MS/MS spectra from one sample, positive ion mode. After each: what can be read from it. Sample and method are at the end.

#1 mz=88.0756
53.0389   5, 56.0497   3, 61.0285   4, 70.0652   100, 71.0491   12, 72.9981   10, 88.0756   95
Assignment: Composition C4H10NO+; not identified further. May be an in-source fragment. Confidence 1.00. Elutes at 12.1 min.
Fragment ions: 53.0389 = C4H5+ (loss of H2O + NH3); 70.0652 = C4H8N+ (loss of H2O); 71.0491 = C4H7O+ (loss of NH3); 88.0756 = C4H10NO+ (precursor)

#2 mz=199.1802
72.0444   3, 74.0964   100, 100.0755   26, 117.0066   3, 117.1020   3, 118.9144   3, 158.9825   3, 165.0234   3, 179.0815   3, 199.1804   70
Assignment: Likely formula C11H22N2O ([M+H]+, ion C11H23N2O+). Class: Organic carbonic acids and derivatives. Confidence 0.94. Elutes at 12.1 min.
Ranked candidates for C11H22N2O [M+H]+: 3-cyclohexyl-1,1-diethylurea, CCN(CC)C(=O)NC1CCCCC1: 0.20; something else: 0.80
Fragment ions: 74.0964 = C4H12N+; 100.0755 = C5H10NO+ (loss of C6H13N); 199.1804 = C11H23N2O+ (precursor)

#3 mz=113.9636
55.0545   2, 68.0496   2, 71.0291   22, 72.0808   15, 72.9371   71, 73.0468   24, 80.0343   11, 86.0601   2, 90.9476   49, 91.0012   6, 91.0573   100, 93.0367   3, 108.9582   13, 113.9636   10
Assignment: Not annotated. Elutes at 12.1 min.

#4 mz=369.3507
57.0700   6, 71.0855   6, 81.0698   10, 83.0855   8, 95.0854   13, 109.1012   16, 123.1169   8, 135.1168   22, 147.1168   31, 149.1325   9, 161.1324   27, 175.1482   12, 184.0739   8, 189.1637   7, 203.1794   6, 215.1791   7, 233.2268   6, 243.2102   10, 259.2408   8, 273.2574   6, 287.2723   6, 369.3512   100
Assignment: Composition C27H45+; not identified further. Confidence 1.00. Elutes at 12.2 min.
Fragment ions: 57.0700 = C4H9+; 71.0855 = C5H11+; 81.0698 = C6H9+; 83.0855 = C6H11+; 95.0854 = C7H11+; 109.1012 = C8H13+; 123.1169 = C9H15+; 135.1168 = C10H15+; 147.1168 = C11H15+; 149.1325 = C11H17+; 161.1324 = C12H17+; 175.1482 = C13H19+; 189.1637 = C14H21+; 203.1794 = C15H23+; 215.1791 = C16H23+; 233.2268 = C17H29+; 243.2102 = C18H27+; 273.2574 = C20H33+ (loss of C7H12); 287.2723 = C21H35+ (loss of C6H10); 369.3512 = C27H45+ (precursor)

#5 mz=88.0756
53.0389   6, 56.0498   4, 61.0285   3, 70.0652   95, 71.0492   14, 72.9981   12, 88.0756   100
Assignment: Likely formula C4H9NO ([M+H]+, ion C4H10NO+). Confidence 0.96. Elutes at 12.2 min.
Ranked candidates for C4H9NO [M+H]+: 3-iminobutan-2-ol, CC(=N)C(C)O: 0.10; 4-iminobutan-2-ol, CC(O)CC=N: 0.08; 4-iminobutan-1-ol, N=CCCCO: 0.05; something else: 0.77
Fragment ions: 53.0389 = C4H5+ (loss of H2O + NH3); 70.0652 = C4H8N+ (loss of H2O); 71.0492 = C4H7O+ (loss of NH3); 88.0756 = C4H10NO+ (precursor)

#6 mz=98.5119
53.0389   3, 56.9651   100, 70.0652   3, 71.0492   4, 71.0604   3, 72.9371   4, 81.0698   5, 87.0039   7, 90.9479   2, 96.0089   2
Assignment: Unassigned. Elutes at 12.2 min.

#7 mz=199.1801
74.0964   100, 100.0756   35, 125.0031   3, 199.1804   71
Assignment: Likely formula C11H22N2O ([M+H]+, ion C11H23N2O+). Confidence 0.96. Elutes at 12.3 min.
Ranked candidates for C11H22N2O [M+H]+: 3-cyclohexyl-1,1-diethylurea, CCN(CC)C(=O)NC1CCCCC1: 0.41; 3-(cyclopentylmethyl)-1,1-diethylurea, CCN(CC)C(=O)NCC1CCCC1: 0.06; something else: 0.53
Fragment ions: 74.0964 = C4H12N+; 100.0756 = C5H10NO+ (loss of C6H13N); 199.1804 = C11H23N2O+ (precursor)

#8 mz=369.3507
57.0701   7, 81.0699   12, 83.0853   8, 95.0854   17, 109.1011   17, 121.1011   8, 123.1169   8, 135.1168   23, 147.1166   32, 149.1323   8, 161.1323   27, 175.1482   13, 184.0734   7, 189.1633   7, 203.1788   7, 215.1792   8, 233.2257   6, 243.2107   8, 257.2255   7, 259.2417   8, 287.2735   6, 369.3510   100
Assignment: Composition C27H45+; not identified further. Confidence 1.00. Elutes at 12.3 min.
Fragment ions: 57.0701 = C4H9+; 81.0699 = C6H9+; 83.0853 = C6H11+; 95.0854 = C7H11+; 109.1011 = C8H13+; 121.1011 = C9H13+; 123.1169 = C9H15+; 135.1168 = C10H15+; 147.1166 = C11H15+; 149.1323 = C11H17+; 161.1323 = C12H17+; 175.1482 = C13H19+; 189.1633 = C14H21+; 203.1788 = C15H23+; 215.1792 = C16H23+; 233.2257 = C17H29+; 243.2107 = C18H27+; 257.2255 = C19H29+; 259.2417 = C19H31+; 287.2735 = C21H35+ (loss of C6H10); 369.3510 = C27H45+ (precursor)

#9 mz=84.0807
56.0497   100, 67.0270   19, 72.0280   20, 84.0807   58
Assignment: Likely formula C5H9N ([M+H]+, ion C5H10N+). Confidence 0.98. Elutes at 12.3 min.
Ranked candidates for C5H9N [M+H]+: Pentanenitrile, CCCCC#N: 0.33; 2-Methylbutyronitrile, CCC(C)C#N: 0.06; 1-methyl-1-azaspiro[2.2]pentane, CN1CC12CC2: 0.04; something else: 0.57
Fragment ions: 56.0497 = C3H6N+ (loss of C2H4); 84.0807 = C5H10N+ (precursor)

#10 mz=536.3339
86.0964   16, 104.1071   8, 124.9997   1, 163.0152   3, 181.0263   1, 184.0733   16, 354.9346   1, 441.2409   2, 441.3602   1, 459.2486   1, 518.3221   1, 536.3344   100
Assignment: Composition C26H51NO8P+; not identified further. Confidence 1.00. Elutes at 12.3 min.
Fragment ions: 86.0964 = C5H12N+; 104.1071 = C5H14NO+; 124.9997 = C2H6O4P+; 163.0152 = C5H8O4P+; 181.0263 = C5H10O5P+; 184.0733 = C5H15NO4P+; 441.2409 = C23H38O6P+ (loss of C3H13NO2); 459.2486 = C23H40O7P+ (loss of C3H11NO); 518.3221 = C26H49NO7P+ (loss of H2O); 536.3344 = C26H51NO8P+ (precursor)

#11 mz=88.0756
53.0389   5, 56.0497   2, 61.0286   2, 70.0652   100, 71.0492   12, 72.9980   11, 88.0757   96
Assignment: Likely formula C4H9NO ([M+H]+, ion C4H10NO+). Confidence 0.96. Elutes at 12.4 min.
Ranked candidates for C4H9NO [M+H]+: 3-iminobutan-2-ol, CC(=N)C(C)O: 0.10; 4-iminobutan-2-ol, CC(O)CC=N: 0.08; 4-iminobutan-1-ol, N=CCCCO: 0.05; something else: 0.77
Fragment ions: 53.0389 = C4H5+ (loss of H2O + NH3); 70.0652 = C4H8N+ (loss of H2O); 71.0492 = C4H7O+ (loss of NH3); 88.0757 = C4H10NO+ (precursor)

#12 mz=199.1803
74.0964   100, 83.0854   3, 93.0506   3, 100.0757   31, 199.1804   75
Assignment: Likely formula C11H22N2O ([M+H]+, ion C11H23N2O+). Confidence 0.96. Elutes at 12.4 min.
Ranked candidates for C11H22N2O [M+H]+: 3-cyclohexyl-1,1-diethylurea, CCN(CC)C(=O)NC1CCCCC1: 0.20; something else: 0.80
Fragment ions: 74.0964 = C4H12N+; 100.0757 = C5H10NO+ (loss of C6H13N); 199.1804 = C11H23N2O+ (precursor)

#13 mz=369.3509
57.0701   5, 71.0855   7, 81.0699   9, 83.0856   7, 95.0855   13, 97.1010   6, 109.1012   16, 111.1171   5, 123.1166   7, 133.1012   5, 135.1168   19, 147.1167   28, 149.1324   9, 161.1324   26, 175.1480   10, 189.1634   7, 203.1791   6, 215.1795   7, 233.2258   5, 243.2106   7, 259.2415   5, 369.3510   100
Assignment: Composition C27H45+; not identified further. Confidence 1.00. Elutes at 12.4 min.
Fragment ions: 57.0701 = C4H9+; 71.0855 = C5H11+; 81.0699 = C6H9+; 83.0856 = C6H11+; 95.0855 = C7H11+; 97.1010 = C7H13+; 109.1012 = C8H13+; 111.1171 = C8H15+; 123.1166 = C9H15+; 133.1012 = C10H13+; 135.1168 = C10H15+; 147.1167 = C11H15+; 149.1324 = C11H17+; 161.1324 = C12H17+; 175.1480 = C13H19+; 189.1634 = C14H21+; 203.1791 = C15H23+; 215.1795 = C16H23+; 233.2258 = C17H29+; 243.2106 = C18H27+; 259.2415 = C19H31+; 369.3510 = C27H45+ (precursor)

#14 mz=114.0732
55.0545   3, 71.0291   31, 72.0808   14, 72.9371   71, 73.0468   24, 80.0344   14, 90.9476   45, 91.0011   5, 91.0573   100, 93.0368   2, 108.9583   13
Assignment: No annotation. Elutes at 12.4 min.

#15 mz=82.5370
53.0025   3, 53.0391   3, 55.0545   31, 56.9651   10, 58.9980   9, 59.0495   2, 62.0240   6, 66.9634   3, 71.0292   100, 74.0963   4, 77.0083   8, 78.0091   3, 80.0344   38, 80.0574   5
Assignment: Unassigned. Elutes at 12.5 min.

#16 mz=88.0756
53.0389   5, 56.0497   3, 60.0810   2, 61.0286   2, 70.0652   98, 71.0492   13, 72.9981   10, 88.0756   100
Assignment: Likely formula C4H9NO ([M+H]+, ion C4H10NO+). Confidence 0.96. Elutes at 12.5 min.
Ranked candidates for C4H9NO [M+H]+: 3-iminobutan-2-ol, CC(=N)C(C)O: 0.10; 4-iminobutan-2-ol, CC(O)CC=N: 0.08; 4-iminobutan-1-ol, N=CCCCO: 0.05; something else: 0.77
Fragment ions: 53.0389 = C4H5+ (loss of H2O + NH3); 70.0652 = C4H8N+ (loss of H2O); 71.0492 = C4H7O+ (loss of NH3); 88.0756 = C4H10NO+ (precursor)

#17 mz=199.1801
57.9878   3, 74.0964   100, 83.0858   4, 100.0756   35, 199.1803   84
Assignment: Likely formula C11H22N2O ([M+H]+, ion C11H23N2O+). Confidence 0.96. Elutes at 12.5 min.
Ranked candidates for C11H22N2O [M+H]+: 3-cyclohexyl-1,1-diethylurea, CCN(CC)C(=O)NC1CCCCC1: 0.20; something else: 0.80
Fragment ions: 74.0964 = C4H12N+; 83.0858 = C6H11+; 100.0756 = C5H10NO+ (loss of C6H13N); 199.1803 = C11H23N2O+ (precursor)

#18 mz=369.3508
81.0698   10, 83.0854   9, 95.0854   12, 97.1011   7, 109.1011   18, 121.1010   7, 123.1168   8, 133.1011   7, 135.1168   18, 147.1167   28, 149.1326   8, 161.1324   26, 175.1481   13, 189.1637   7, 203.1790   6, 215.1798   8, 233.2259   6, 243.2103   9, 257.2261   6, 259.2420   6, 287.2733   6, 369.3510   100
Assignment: Composition C27H45+; not identified further. Class: Steroids and steroid derivatives. Confidence 1.00. Elutes at 12.5 min.
Fragment ions: 81.0698 = C6H9+; 83.0854 = C6H11+; 95.0854 = C7H11+; 97.1011 = C7H13+; 109.1011 = C8H13+; 121.1010 = C9H13+; 123.1168 = C9H15+; 133.1011 = C10H13+; 135.1168 = C10H15+; 147.1167 = C11H15+; 149.1326 = C11H17+; 161.1324 = C12H17+; 175.1481 = C13H19+; 189.1637 = C14H21+; 203.1790 = C15H23+; 215.1798 = C16H23+; 233.2259 = C17H29+; 243.2103 = C18H27+; 257.2261 = C19H29+; 259.2420 = C19H31+; 287.2733 = C21H35+ (loss of C6H10); 369.3510 = C27H45+ (precursor)

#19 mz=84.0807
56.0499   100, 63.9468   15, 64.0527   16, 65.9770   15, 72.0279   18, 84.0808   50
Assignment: Likely formula C5H9N ([M+H]+, ion C5H10N+). Confidence 0.94. Elutes at 12.5 min.
Ranked candidates for C5H9N [M+H]+: Pentanenitrile, CCCCC#N: 0.33; 2-Methylbutyronitrile, CCC(C)C#N: 0.06; 1-methyl-1-azaspiro[2.2]pentane, CN1CC12CC2: 0.04; something else: 0.57
Fragment ions: 56.0499 = C3H6N+ (loss of C2H4); 84.0808 = C5H10N+ (precursor)

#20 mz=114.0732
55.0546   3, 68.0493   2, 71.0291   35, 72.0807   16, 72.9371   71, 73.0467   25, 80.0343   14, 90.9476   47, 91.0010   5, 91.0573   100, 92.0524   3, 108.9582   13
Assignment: No confident match or formula. Elutes at 12.6 min.

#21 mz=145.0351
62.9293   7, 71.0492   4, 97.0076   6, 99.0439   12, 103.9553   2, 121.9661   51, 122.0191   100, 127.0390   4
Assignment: Not annotated. Elutes at 12.6 min.

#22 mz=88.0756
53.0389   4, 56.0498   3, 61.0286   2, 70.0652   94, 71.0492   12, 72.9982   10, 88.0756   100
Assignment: Likely formula C4H9NO ([M+H]+, ion C4H10NO+). Confidence 0.96. Elutes at 12.6 min.
Ranked candidates for C4H9NO [M+H]+: 3-iminobutan-2-ol, CC(=N)C(C)O: 0.10; 4-iminobutan-2-ol, CC(O)CC=N: 0.08; 4-iminobutan-1-ol, N=CCCCO: 0.05; something else: 0.77
Fragment ions: 53.0389 = C4H5+ (loss of H2O + NH3); 70.0652 = C4H8N+ (loss of H2O); 71.0492 = C4H7O+ (loss of NH3); 88.0756 = C4H10NO+ (precursor)

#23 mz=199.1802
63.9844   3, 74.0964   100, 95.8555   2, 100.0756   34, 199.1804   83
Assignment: Likely formula C11H22N2O ([M+H]+, ion C11H23N2O+). Confidence 0.95. Elutes at 12.6 min.
Ranked candidates for C11H22N2O [M+H]+: 3-cyclohexyl-1,1-diethylurea, CCN(CC)C(=O)NC1CCCCC1: 0.47; something else: 0.53
Fragment ions: 74.0964 = C4H12N+; 100.0756 = C5H10NO+ (loss of C6H13N); 199.1804 = C11H23N2O+ (precursor)

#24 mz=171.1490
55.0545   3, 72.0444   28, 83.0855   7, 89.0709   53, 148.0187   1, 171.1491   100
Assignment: Likely formula C9H18N2O ([M+H]+, ion C9H19N2O+). Confidence 0.90. Elutes at 12.6 min.
Ranked candidates for C9H18N2O [M+H]+: 3-Cyclohexyl-1,1-dimethylurea, CN(C)C(=O)NC1CCCCC1: 0.28; something else: 0.72
Fragment ions: 55.0545 = C4H7+; 72.0444 = C3H6NO+ (loss of C6H13N); 83.0855 = C6H11+ (loss of C3H8N2O); 89.0709 = C3H9N2O+ (loss of C6H10); 171.1491 = C9H19N2O+ (precursor)

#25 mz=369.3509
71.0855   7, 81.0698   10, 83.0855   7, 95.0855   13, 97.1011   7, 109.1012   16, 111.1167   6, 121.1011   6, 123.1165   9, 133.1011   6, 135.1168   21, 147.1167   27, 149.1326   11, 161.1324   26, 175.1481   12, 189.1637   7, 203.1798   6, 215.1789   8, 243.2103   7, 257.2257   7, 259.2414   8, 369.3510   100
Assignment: Composition C27H45+; not identified further. Confidence 1.00. Elutes at 12.6 min.
Fragment ions: 71.0855 = C5H11+; 81.0698 = C6H9+; 83.0855 = C6H11+; 95.0855 = C7H11+; 97.1011 = C7H13+; 109.1012 = C8H13+; 111.1167 = C8H15+; 121.1011 = C9H13+; 123.1165 = C9H15+; 133.1011 = C10H13+; 135.1168 = C10H15+; 147.1167 = C11H15+; 149.1326 = C11H17+; 161.1324 = C12H17+; 175.1481 = C13H19+; 189.1637 = C14H21+; 203.1798 = C15H23+; 215.1789 = C16H23+; 243.2103 = C18H27+; 257.2257 = C19H29+; 259.2414 = C19H31+; 369.3510 = C27H45+ (precursor)

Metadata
Organism: Homo sapiens
Material: serum
Method: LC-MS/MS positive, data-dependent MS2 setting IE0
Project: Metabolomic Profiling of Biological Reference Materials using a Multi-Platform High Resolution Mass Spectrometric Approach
Keywords: Metabolomics, Biofluid
